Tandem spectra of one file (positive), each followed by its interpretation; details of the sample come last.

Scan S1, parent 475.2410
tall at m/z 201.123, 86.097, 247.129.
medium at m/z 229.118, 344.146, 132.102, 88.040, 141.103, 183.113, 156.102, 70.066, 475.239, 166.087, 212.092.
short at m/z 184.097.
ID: C20H35N4O9+; most likely C20H34N4O9 as [M+H]+. No structure assigned. Class: Polypeptides. tR 88 s.
Peak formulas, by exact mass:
  70.066 C4H8N+
  86.097 C5H12N+
  88.040 C3H6NO2+
  132.102 C6H14NO2+
  141.103 C7H13N2O+
  156.102 C8H14NO2+
  166.087 C9H12NO2+
  183.113 C9H15N2O2+
  184.097 C9H14NO3+
  201.123 C9H17N2O3+
  212.092 C10H14NO4+
  229.118 C10H17N2O4+
  247.129 C10H19N2O5+
  344.146 C14H22N3O7+ (loss of C6H13NO2)
  475.239 C20H35N4O9+ (precursor)

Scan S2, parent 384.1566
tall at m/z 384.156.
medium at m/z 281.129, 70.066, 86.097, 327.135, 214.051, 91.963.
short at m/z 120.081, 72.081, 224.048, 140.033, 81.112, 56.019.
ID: C15H27N3NaO5S+; most likely C15H27N3O5S as [M+Na]+. No structure assigned. Class: Carboxylic acids and derivatives. This ion alone may not settle the call. tR 90 s.
Peak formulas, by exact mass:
  70.066 C4H8N+
  72.081 C4H10N+
  86.097 C5H12N+
  120.081 C8H10N+
  140.033 C4H7NNaO3+
  214.051 C7H13NNaO3S+ (loss of C8H14N2O2)
  281.129 C12H22N2NaO2S+ (loss of C3H5NO3)
  327.135 C13H24N2NaO4S+ (loss of C2H3NO)
  384.156 C15H27N3NaO5S+ (precursor)

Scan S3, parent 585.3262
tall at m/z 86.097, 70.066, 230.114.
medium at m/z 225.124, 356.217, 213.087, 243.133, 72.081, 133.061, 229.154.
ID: C26H45N6O9+; most likely C26H44N6O9 as [M+H]+. No structure assigned. tR 94 s.
Peak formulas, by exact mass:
  70.066 C4H8N+
  72.081 C4H10N+
  86.097 C5H12N+
  133.061 C4H9N2O3+
  213.087 C9H13N2O4+
  225.124 C11H17N2O3+
  229.154 C11H21N2O3+
  230.114 C9H16N3O4+
  243.133 C11H19N2O4+

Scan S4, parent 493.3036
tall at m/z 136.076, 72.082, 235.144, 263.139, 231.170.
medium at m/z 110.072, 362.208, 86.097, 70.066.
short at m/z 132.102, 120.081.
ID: C25H41N4O6+; most likely C25H40N4O6 as [M+H]+. No structure assigned. tR 98 s.
Peak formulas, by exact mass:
  70.066 C4H8N+
  72.082 C4H10N+
  86.097 C5H12N+
  110.072 C5H8N3+
  120.081 C8H10N+
  132.102 C6H14NO2+
  136.076 C8H10NO+
  231.170 C11H23N2O3+
  235.144 C13H19N2O2+
  263.139 C14H19N2O3+
  362.208 C19H28N3O4+ (loss of C6H13NO2)
Chance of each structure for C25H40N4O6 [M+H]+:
  CCC(C)C(NC(=O)C(NC(=O)C(NC(=O)C(N)Cc1ccc(O)cc1)C(C)C)C(C)C)C(=O)O (in silico): 0.07
  CC(C)CC(NC(=O)C(NC(=O)C(NC(=O)C(N)Cc1ccc(O)cc1)C(C)C)C(C)C)C(=O)O (in silico): 0.05
  something else: 0.88

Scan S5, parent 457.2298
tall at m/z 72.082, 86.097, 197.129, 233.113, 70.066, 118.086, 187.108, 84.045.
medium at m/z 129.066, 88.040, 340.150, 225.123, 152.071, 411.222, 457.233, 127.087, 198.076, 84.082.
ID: C20H33N4O8+; most likely C20H32N4O8 as [M+H]+. No structure assigned. Class: Polypeptides. tR 91 s.
Peak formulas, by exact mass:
  70.066 C4H8N+
  72.082 C4H10N+
  84.045 C4H6NO+
  84.082 C5H10N+
  86.097 C5H12N+
  88.040 C3H6NO2+
  118.086 C5H12NO2+
  127.087 C6H11N2O+
  129.066 C5H9N2O2+
  152.071 C8H10NO2+
  187.108 C8H15N2O3+
  197.129 C10H17N2O2+
  198.076 C9H12NO4+
  225.123 C11H17N2O3+
  233.113 C9H17N2O5+
  340.150 C15H22N3O6+ (loss of C5H11NO2)
  457.233 C20H33N4O8+ (precursor)
Chance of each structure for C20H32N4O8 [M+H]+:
  CCC(C)C(NC(=O)C1CCC(=O)N1)C(=O)NC(CC(=O)O)C(=O)NC(C(=O)O)C(C)C (in silico): 0.15
  something else: 0.85

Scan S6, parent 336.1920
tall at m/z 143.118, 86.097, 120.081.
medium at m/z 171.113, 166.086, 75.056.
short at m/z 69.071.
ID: Ion formula C17H26N3O4+; adduct and structure open. tR 91 s.
Peak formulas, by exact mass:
  69.071 C5H9+
  75.056 C2H7N2O+
  86.097 C5H12N+
  120.081 C8H10N+
  143.118 C7H15N2O+ (loss of C10H11NO3)
  166.086 C9H12NO2+ (loss of C8H14N2O2)
  171.113 C8H15N2O2+ (loss of C9H11NO2)

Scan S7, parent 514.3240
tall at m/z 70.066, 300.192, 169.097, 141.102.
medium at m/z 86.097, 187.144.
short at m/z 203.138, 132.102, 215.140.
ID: C24H44N5O7+; most likely C24H43N5O7 as [M+H]+. No structure assigned. Class: Polypeptides. tR 99 s.
Peak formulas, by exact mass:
  70.066 C4H8N+
  86.097 C5H12N+
  132.102 C6H14NO2+
  141.102 C7H13N2O+
  169.097 C8H13N2O2+
  187.144 C9H19N2O2+
  215.140 C10H19N2O3+
  300.192 C14H26N3O4+

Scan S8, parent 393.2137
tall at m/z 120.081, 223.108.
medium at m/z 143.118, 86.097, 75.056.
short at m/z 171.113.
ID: C19H29N4O5+; most likely C19H28N4O5 as [M+H]+. No structure assigned. Class: Polypeptides. tR 88 s.
Peak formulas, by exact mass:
  75.056 C2H7N2O+
  86.097 C5H12N+
  120.081 C8H10N+
  143.118 C7H15N2O+
  171.113 C8H15N2O2+
  223.108 C11H15N2O3+ (loss of C8H14N2O2)

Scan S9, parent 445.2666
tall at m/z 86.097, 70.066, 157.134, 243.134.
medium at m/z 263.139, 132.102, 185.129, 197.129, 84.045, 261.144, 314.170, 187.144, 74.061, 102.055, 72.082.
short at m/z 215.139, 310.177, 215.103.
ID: C20H37N4O7+; most likely C20H36N4O7 as [M+H]+. No structure assigned. Class: Polypeptides. tR 91 s.
Peak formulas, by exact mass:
  70.066 C4H8N+
  72.082 C4H10N+
  74.061 C3H8NO+
  84.045 C4H6NO+
  86.097 C5H12N+
  102.055 C4H8NO2+
  132.102 C6H14NO2+
  157.134 C8H17N2O+
  185.129 C9H17N2O2+
  187.144 C9H19N2O2+
  197.129 C10H17N2O2+
  215.103 C9H15N2O4+
  215.139 C10H19N2O3+
  243.134 C11H19N2O4+
  261.144 C11H21N2O5+ (loss of C9H16N2O2)
  310.177 C15H24N3O4+ (loss of C5H13NO3)

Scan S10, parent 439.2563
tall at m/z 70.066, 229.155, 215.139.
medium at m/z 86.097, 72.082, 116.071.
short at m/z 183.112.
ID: C21H35N4O6+; most likely C21H34N4O6 as [M+H]+. No structure assigned. tR 100 s.
Peak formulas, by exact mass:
  70.066 C4H8N+
  72.082 C4H10N+
  86.097 C5H12N+
  116.071 C5H10NO2+
  183.112 C9H15N2O2+
  215.139 C10H19N2O3+
  229.155 C11H21N2O3+

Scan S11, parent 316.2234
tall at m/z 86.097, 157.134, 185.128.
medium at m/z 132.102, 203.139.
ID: C15H30N3O4+; most likely C15H29N3O4 as [M+H]+. No structure assigned. tR 87 s.
Peak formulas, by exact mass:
  86.097 C5H12N+
  132.102 C6H14NO2+ (loss of C9H16N2O2)
  157.134 C8H17N2O+ (loss of C7H13NO3)
  185.128 C9H17N2O2+ (loss of C6H13NO2)
  203.139 C9H19N2O3+ (loss of C6H11NO)
Chance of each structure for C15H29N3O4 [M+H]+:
  Ala-Ile-Ile, CCC(C)C(NC(=O)C(NC(=O)C(C)N)C(C)CC)C(=O)O: 0.08
  Ala-Ile-Leu, CCC(C)C(NC(=O)C(C)N)C(=O)NC(CC(C)C)C(=O)O: 0.06
  Ala-Leu-Ile, CCC(C)C(NC(=O)C(CC(C)C)NC(=O)C(C)N)C(=O)O: 0.05
  Ala-Leu-Leu, CC(C)CC(NC(=O)C(CC(C)C)NC(=O)C(C)N)C(=O)O: 0.03
  something else: 0.78

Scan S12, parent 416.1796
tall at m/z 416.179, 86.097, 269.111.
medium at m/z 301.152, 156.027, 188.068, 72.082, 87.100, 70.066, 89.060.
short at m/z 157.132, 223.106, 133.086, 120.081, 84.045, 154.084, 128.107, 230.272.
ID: C19H27N3NaO6+; most likely C19H27N3O6 as [M+Na]+. No structure assigned. Class: Polypeptides. tR 94 s.
Peak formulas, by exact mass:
  70.066 C4H8N+
  72.082 C4H10N+
  84.045 C4H6NO+
  86.097 C5H12N+
  89.060 C4H9O2+
  120.081 C8H10N+
  128.107 C7H14NO+
  133.086 C6H13O3+
  154.084 C6H13NNaO2+
  156.027 C4H7NNaO4+
  188.068 C9H11NNaO2+
  223.106 C9H16N2NaO3+ (loss of C10H11NO3)
  269.111 C10H18N2NaO5+ (loss of C9H9NO)
  301.152 C15H22N2NaO3+ (loss of C4H5NO3)
  416.179 C19H27N3NaO6+ (precursor)

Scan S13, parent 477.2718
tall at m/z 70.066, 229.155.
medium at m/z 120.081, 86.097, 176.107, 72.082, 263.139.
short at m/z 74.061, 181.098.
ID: C24H37N4O6+; most likely C24H36N4O6 as [M+H]+. No structure assigned. tR 92 s.
Peak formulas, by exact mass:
  70.066 C4H8N+
  72.082 C4H10N+
  74.061 C3H8NO+
  86.097 C5H12N+
  120.081 C8H10N+
  176.107 C11H14NO+
  181.098 C9H13N2O2+
  229.155 C11H21N2O3+
  263.139 C14H19N2O3+

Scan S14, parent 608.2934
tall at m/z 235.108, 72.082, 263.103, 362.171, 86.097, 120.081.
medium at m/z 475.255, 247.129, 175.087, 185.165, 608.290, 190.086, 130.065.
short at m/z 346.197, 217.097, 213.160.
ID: C28H42N5O10+; most likely C28H41N5O10 as [M+H]+. No structure assigned. tR 97 s.
Peak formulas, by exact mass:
  72.082 C4H10N+
  86.097 C5H12N+
  120.081 C8H10N+
  130.065 C9H8N+
  175.087 C10H11N2O+
  185.165 C10H21N2O+
  190.086 C11H12NO2+
  213.160 C11H21N2O2+
  217.097 C12H13N2O2+
  235.108 C12H15N2O3+
  247.129 C10H19N2O5+
  263.103 C13H15N2O4+
  346.197 C15H28N3O6+
  362.171 C18H24N3O5+
  608.290 C28H42N5O10+ (precursor)
Chance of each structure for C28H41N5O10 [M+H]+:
  CC(C)CC(NC(=O)C(NC(=O)C(Cc1ccccc1)NC(=O)C(N)CC(=O)O)C(C)C)C(=O)NC(CC(=O)O)C(=O)O (in silico): 0.11
  CCC(C)C(NC(=O)C(NC(=O)C(Cc1ccccc1)NC(=O)C(N)CC(=O)O)C(C)C)C(=O)NC(CC(=O)O)C(=O)O (in silico): 0.04
  something else: 0.85

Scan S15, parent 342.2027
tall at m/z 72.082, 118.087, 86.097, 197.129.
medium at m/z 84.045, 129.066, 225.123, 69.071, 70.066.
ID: Ion formula C16H28N3O5+; adduct and structure open. tR 85 s.
Peak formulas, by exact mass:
  69.071 C5H9+
  70.066 C4H8N+
  72.082 C4H10N+
  84.045 C4H6NO+
  86.097 C5H12N+
  118.087 C5H12NO2+
  129.066 C5H9N2O2+
  197.129 C10H17N2O2+ (loss of C6H11NO3)
  225.123 C11H17N2O3+ (loss of C5H11NO2)
Chance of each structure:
  Glu-Ile-Val, CCC(C)C(NC(=O)C(N)CCC(=O)O)C(=O)NC(C(=O)O)C(C)C as [M+H-H2O]+: 0.11
  CCC(C)C(NC(=O)C1CCC(=O)N1)C(=O)NC(C(=O)O)C(C)C as [M+H]+ (in silico): 0.09
  something else: 0.80

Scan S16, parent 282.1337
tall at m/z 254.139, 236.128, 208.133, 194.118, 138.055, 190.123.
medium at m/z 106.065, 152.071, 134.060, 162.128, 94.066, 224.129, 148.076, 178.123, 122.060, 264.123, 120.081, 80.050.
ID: C14H20NO5+; most likely C14H19NO5 as [M+H]+. No structure assigned. Class: Carboxylic acids and derivatives. tR 86 s.
Peak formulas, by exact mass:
  80.050 C5H6N+
  94.066 C6H8N+ (loss of C8H12O5)
  106.065 C7H8N+ (loss of C7H12O5)
  120.081 C8H10N+ (loss of C6H10O5)
  122.060 C7H8NO+ (loss of C7H12O4)
  134.060 C8H8NO+ (loss of C6H12O4)
  138.055 C7H8NO2+ (loss of C7H12O3)
  148.076 C9H10NO+ (loss of C5H10O4)
  152.071 C8H10NO2+ (loss of C6H10O3)
  162.128 C11H16N+ (loss of C3H4O5)
  178.123 C11H16NO+ (loss of C3H4O4)
  190.123 C12H16NO+ (loss of C2H4O4)
  194.118 C11H16NO2+ (loss of C3H4O3)
  208.133 C12H18NO2+ (loss of C2H2O3)
  224.129 C12H18NO3+ (loss of C2H2O2)
  236.128 C13H18NO3+ (loss of CH2O2)
  254.139 C13H20NO4+ (loss of CO)
  264.123 C14H18NO4+ (loss of H2O)

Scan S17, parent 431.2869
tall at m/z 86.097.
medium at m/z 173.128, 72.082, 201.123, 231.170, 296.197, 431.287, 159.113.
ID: C20H39N4O6+; most likely C20H38N4O6 as [M+H]+. No structure assigned. tR 93 s.
Peak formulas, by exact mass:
  72.082 C4H10N+
  86.097 C5H12N+
  159.113 C7H15N2O2+
  173.128 C8H17N2O2+
  201.123 C9H17N2O3+
  231.170 C11H23N2O3+
  296.197 C15H26N3O3+ (loss of C5H13NO3)
  431.287 C20H39N4O6+ (precursor)

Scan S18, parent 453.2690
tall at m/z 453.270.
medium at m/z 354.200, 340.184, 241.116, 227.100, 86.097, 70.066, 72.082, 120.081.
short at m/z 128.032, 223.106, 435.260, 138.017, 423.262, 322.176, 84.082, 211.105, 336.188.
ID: C20H38N4NaO6+; most likely C20H38N4O6 as [M+Na]+. No structure assigned. Class: Polypeptides. tR 93 s.
Peak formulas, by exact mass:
  70.066 C4H8N+
  72.082 C4H10N+
  84.082 C5H10N+
  86.097 C5H12N+
  120.081 C8H10N+
  128.032 C3H7NNaO3+
  138.017 C4H5NNaO3+
  211.105 C8H16N2NaO3+
  223.106 C9H16N2NaO3+
  241.116 C9H18N2NaO4+
  340.184 C14H27N3NaO5+ (loss of C6H11NO)
  354.200 C15H29N3NaO5+ (loss of C5H9NO)
  435.260 C20H36N4NaO5+ (loss of H2O)
  453.270 C20H38N4NaO6+ (precursor)

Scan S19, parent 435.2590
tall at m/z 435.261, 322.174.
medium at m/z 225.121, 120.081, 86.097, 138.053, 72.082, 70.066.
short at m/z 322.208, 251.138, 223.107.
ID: C20H36N4NaO5+; most likely C20H36N4O5 as [M+Na]+. No structure assigned. Class: Polypeptides. tR 95 s.
Peak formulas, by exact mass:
  70.066 C4H8N+
  72.082 C4H10N+
  86.097 C5H12N+
  120.081 C8H10N+
  138.053 C5H9NNaO2+
  223.107 C11H15N2O3+
  225.121 C9H18N2NaO3+
  322.174 C14H25N3NaO4+ (loss of C6H11NO)
  435.261 C20H36N4NaO5+ (precursor)

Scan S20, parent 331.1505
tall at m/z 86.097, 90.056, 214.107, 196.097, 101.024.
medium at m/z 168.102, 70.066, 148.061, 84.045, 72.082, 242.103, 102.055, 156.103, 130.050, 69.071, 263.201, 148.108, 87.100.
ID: C14H23N2O7+; most likely C14H22N2O7 as [M+H]+. No structure assigned. Class: Carboxylic acids and derivatives. tR 88 s.
Peak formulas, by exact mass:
  69.071 C5H9+
  70.066 C4H8N+
  72.082 C4H10N+
  84.045 C4H6NO+
  86.097 C5H12N+
  90.056 C3H8NO2+
  101.024 C4H5O3+
  102.055 C4H8NO2+
  130.050 C5H8NO3+
  148.061 C5H10NO4+ (loss of C9H13NO3)
  156.103 C8H14NO2+ (loss of C6H9NO5)
  168.102 C9H14NO2+ (loss of C5H9NO5)
  196.097 C10H14NO3+ (loss of C4H9NO4)
  214.107 C10H16NO4+ (loss of C4H7NO3)
  242.103 C11H16NO5+ (loss of C3H7NO2)

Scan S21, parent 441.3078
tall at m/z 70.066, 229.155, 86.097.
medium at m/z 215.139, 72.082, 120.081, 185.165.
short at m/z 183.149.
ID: C22H41N4O5+; most likely C22H40N4O5 as [M+H]+. No structure assigned. Class: Polypeptides. tR 98 s.
Peak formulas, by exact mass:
  70.066 C4H8N+
  72.082 C4H10N+
  86.097 C5H12N+
  120.081 C8H10N+
  183.149 C10H19N2O+
  185.165 C10H21N2O+
  215.139 C10H19N2O3+
  229.155 C11H21N2O3+

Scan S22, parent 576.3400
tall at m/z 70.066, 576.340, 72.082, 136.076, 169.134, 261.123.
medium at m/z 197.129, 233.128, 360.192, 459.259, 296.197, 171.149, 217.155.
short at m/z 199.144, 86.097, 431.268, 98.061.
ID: C29H46N5O7+; most likely C29H45N5O7 as [M+H]+. No structure assigned. Class: Polypeptides. tR 93 s.
Peak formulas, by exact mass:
  70.066 C4H8N+
  72.082 C4H10N+
  86.097 C5H12N+
  98.061 C5H8NO+
  136.076 C8H10NO+
  169.134 C9H17N2O+
  171.149 C9H19N2O+
  197.129 C10H17N2O2+
  199.144 C10H19N2O2+
  217.155 C10H21N2O3+
  233.128 C13H17N2O2+
  261.123 C14H17N2O3+
  296.197 C15H26N3O3+
  360.192 C19H26N3O4+
  459.259 C24H35N4O5+ (loss of C5H11NO2)
  576.340 C29H46N5O7+ (precursor)
Chance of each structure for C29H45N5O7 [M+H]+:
  CC(C)C(NC(=O)C(NC(=O)C(NC(=O)C1CCCN1C(=O)C(N)Cc1ccc(O)cc1)C(C)C)C(C)C)C(=O)O (in silico): 0.22
  something else: 0.78

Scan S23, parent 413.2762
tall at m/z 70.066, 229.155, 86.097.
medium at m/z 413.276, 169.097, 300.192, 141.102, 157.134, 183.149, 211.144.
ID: C20H37N4O5+; most likely C20H36N4O5 as [M+H]+. No structure assigned. Class: Polypeptides. tR 95 s.
Peak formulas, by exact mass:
  70.066 C4H8N+
  86.097 C5H12N+
  141.102 C7H13N2O+
  157.134 C8H17N2O+
  169.097 C8H13N2O2+
  183.149 C10H19N2O+
  211.144 C11H19N2O2+
  229.155 C11H21N2O3+ (loss of C9H16N2O2)
  300.192 C14H26N3O4+ (loss of C6H11NO)
  413.276 C20H37N4O5+ (precursor)

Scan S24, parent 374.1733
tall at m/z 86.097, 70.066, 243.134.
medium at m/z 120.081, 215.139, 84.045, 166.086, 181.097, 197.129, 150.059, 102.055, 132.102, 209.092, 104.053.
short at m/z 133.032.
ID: Ion formula C16H28N3O5S+; adduct and structure open. tR 88 s.
Peak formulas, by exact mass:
  70.066 C4H8N+
  84.045 C4H6NO+
  86.097 C5H12N+
  102.055 C4H8NO2+
  104.053 C4H10NS+
  120.081 C8H10N+
  132.102 C6H14NO2+
  133.032 C5H9O2S+
  150.059 C5H12NO2S+
  166.086 C9H12NO2+
  181.097 C9H13N2O2+ (loss of C7H15NO3S)
  197.129 C10H17N2O2+ (loss of C6H11NO3S)
  209.092 C10H13N2O3+ (loss of C6H15NO2S)
  215.139 C10H19N2O3+ (loss of C6H9NO2S)
  243.134 C11H19N2O4+ (loss of C5H9NOS)

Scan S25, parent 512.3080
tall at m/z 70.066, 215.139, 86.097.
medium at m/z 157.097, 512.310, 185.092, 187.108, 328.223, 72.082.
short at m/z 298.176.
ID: C24H42N5O7+; most likely C24H41N5O7 as [M+H]+. No structure assigned. Class: Polypeptides. tR 87 s.
Peak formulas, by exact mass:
  70.066 C4H8N+
  72.082 C4H10N+
  86.097 C5H12N+
  157.097 C7H13N2O2+
  185.092 C8H13N2O3+
  187.108 C8H15N2O3+
  215.139 C10H19N2O3+
  298.176 C14H24N3O4+
  328.223 C16H30N3O4+ (loss of C8H12N2O3)
  512.310 C24H42N5O7+ (precursor)

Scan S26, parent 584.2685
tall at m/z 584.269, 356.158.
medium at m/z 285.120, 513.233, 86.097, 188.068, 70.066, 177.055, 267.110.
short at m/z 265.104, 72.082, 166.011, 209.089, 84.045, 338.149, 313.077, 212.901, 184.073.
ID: C27H39N5NaO8+; most likely C27H39N5O8 as [M+Na]+. No structure assigned. Class: Polypeptides. This ion alone may not settle the call. tR 95 s.
Peak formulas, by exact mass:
  70.066 C4H8N+
  72.082 C4H10N+
  84.045 C4H6NO+
  86.097 C5H12N+
  166.011 C5H5NNaO4+
  177.055 C10H9O3+
  188.068 C9H11NNaO2+
  209.089 C5H13N4O5+
  338.149 C17H21N3NaO3+
  513.233 C24H34N4NaO7+ (loss of C3H5NO)
  584.269 C27H39N5NaO8+ (precursor)

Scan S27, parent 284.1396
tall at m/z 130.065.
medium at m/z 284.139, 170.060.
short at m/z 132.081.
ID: Level 2: cyclo(L-Trp-L-Pro) | C16H17N3O2 | [M+H]+ | O=C1NC(Cc2c[nH]c3ccccc23)C(=O)N2CCCC12. Class: Organic acids and derivatives > Carboxylic acids and derivatives. tR 95 s.
Peak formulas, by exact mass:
  130.065 C9H8N+ indolylmethyl (quinolinium)
  132.081 C9H10N+ (loss of C7H8N2O2)
  170.060 C11H8NO+ (loss of C5H10N2O)
  284.139 C16H18N3O2+ (precursor)

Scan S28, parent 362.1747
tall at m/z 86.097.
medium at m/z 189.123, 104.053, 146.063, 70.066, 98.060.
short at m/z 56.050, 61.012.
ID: C15H28N3O5S+; most likely C15H27N3O5S as [M+H]+. No structure assigned. Class: Carboxylic acids and derivatives. tR 89 s.
Peak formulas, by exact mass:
  56.050 C3H6N+
  61.012 C2H5S+
  70.066 C4H8N+
  86.097 C5H12N+
  98.060 C5H8NO+
  104.053 C4H10NS+
  146.063 C6H12NOS+
  189.123 C8H17N2O3+ (loss of C7H11NO2S)
Chance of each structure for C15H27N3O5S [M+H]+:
  CSCCC(NC(C)=O)C(=O)NC(CC(C)C)C(=O)NCC(=O)O (in silico): 0.18
  something else: 0.82

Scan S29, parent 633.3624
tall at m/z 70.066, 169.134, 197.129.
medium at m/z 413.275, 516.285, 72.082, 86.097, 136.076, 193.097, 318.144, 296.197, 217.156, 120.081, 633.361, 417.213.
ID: C31H49N6O8+; most likely C31H48N6O8 as [M+H]+. No structure assigned. Class: Polypeptides. tR 96 s.
Peak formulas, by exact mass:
  70.066 C4H8N+
  72.082 C4H10N+
  86.097 C5H12N+
  120.081 C8H10N+
  136.076 C8H10NO+
  169.134 C9H17N2O+
  193.097 C10H13N2O2+
  197.129 C10H17N2O2+
  217.156 C10H21N2O3+
  296.197 C15H26N3O3+
  417.213 C21H29N4O5+
  633.361 C31H49N6O8+ (precursor)
Chance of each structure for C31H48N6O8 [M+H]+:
  CC(C)C(NC(=O)C(NC(=O)C(NC(=O)C1CCCN1C(=O)C(Cc1ccc(O)cc1)NC(=O)CN)C(C)C)C(C)C)C(=O)O (in silico): 0.22
  something else: 0.78

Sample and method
Sample origin: Solanum tuberosum
Mass spectrometer: Orbitrap
Study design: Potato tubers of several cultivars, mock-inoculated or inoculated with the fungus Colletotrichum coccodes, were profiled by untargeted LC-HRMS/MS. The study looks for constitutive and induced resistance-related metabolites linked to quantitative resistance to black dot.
Extract: methanol with 1% acetic acid
Material: tuber skin (periderm)
